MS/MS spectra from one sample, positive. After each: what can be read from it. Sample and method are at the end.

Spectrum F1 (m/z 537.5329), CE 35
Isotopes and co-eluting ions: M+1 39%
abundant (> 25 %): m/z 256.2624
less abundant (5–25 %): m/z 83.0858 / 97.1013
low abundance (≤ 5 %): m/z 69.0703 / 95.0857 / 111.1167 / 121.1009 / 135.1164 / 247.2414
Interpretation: Composition C34H69N2O2+; not identified further. Confidence 0.90. Eluted at 115 s.
Peaks: 256.2624: C16H34NO+ | 247.2414: C18H31+ | 97.1013: C7H13+ | 83.0858: C6H11+

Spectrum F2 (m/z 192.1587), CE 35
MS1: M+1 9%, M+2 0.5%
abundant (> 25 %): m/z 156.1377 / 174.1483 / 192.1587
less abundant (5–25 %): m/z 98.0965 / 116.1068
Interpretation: Triisopropanolamine, C9H21NO3, [M+H]+, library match (level 2). SMILES CC(O)CN(CC(C)O)CC(C)O. Eluted at 118 s.
Peaks: 192.1587: C9H22NO3+ (precursor) | 174.1483: C9H20NO2+ loss of H2O | 156.1377: C9H18NO+ loss of 2 H2O | 116.1068: C6H14NO+ loss of C3H8O2 | 98.0965: C6H12N+ loss of C3H10O3

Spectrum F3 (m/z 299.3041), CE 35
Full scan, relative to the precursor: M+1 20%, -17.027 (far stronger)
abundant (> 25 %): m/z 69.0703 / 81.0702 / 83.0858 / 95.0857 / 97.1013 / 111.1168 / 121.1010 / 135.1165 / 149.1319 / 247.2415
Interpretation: Tentative composition C18H39N2O+. Confidence 0.63. Eluted at 112 s.
Peaks: 149.1319: C11H17+ | 135.1165: C10H15+ | 121.1010: C9H13+ | 111.1168: C8H15+ | 97.1013: C7H13+ | 95.0857: C7H11+ | 83.0858: C6H11+ | 81.0702: C6H9+ | 69.0703: C5H9+
Chance of each structure for C18H38N2O [M+H]+: 12-aminooctadecanamide, CCCCCCC(N)CCCCCCCCCCC(N)=O (15%) | not listed (85%)

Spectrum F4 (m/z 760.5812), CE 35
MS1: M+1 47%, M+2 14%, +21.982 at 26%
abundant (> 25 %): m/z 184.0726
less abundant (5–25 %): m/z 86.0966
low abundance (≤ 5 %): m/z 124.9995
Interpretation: PC 34:1, C42H82NO8P, [M+H]+; phosphatidylcholine by its class-specific fragments. Eluted at 118 s.
Peaks: 184.0726: C5H15NO4P+ | 124.9995: C2H6O4P+ | 86.0966: C5H12N+

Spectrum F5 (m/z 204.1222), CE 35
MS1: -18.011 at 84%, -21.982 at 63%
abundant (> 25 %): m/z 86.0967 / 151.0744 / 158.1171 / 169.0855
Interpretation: Composition C9H18NO4+; not identified further. Class: Carboxylic acids and derivatives. Confidence 1.00. Eluted at 134 s.
Peaks: 169.0855: C9H13O3+ loss of H2O + NH3 | 158.1171: C8H16NO2+ loss of CH2O2 | 151.0744: C9H11O2+ loss of 2 H2O + NH3 | 86.0967: C5H12N+

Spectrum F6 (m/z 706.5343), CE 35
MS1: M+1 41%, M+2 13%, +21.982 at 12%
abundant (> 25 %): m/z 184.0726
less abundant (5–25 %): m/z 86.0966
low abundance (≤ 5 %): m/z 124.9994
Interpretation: PC 30:0, C38H76NO8P, [M+H]+; phosphatidylcholine by its class-specific fragments. Eluted at 121 s.
Peaks: 184.0726: C5H15NO4P+ | 86.0966: C5H12N+

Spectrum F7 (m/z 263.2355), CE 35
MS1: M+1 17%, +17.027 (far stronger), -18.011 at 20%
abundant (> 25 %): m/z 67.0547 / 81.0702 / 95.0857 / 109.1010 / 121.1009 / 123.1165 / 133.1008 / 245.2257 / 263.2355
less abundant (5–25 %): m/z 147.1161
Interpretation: Composition C18H31O+; not identified further. Confidence 1.00. Eluted at 121 s.
Peaks: 263.2355: C18H31O+ (precursor) | 245.2257: C18H29+ loss of H2O | 147.1161: C11H15+ | 133.1008: C10H13+ | 123.1165: C9H15+ | 121.1009: C9H13+ | 109.1010: C8H13+ | 95.0857: C7H11+ | 81.0702: C6H9+ | 67.0547: C5H7+

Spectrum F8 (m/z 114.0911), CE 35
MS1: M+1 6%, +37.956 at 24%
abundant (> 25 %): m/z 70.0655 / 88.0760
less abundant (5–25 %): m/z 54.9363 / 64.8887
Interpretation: Composition C6H12NO+; not identified further. Confidence 0.92. Eluted at 124 s.
Peaks: 88.0760: C4H10NO+ loss of C2H2 | 70.0655: C4H8N+ loss of C2H4O
Chance of each structure for C6H11NO [M+H]+: 2,4,5-trimethyl-2,5-dihydro-1,3-oxazole, CC1=NC(C)OC1C (14%) | not listed (86%)

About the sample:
Organism or sample type: Mus musculus
Mass spectrometer: Thermo Q Exactive Orbitrap
Study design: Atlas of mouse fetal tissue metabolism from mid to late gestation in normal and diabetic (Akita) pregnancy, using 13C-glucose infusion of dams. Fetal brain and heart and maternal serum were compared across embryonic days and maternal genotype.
This injection: treatment: 13C-glucose infusion of dam for 3 hours; health: normal pregnancy (euglycemic); genotype: wild type dam; material: fetal brain; time: embryonic day 18
Title: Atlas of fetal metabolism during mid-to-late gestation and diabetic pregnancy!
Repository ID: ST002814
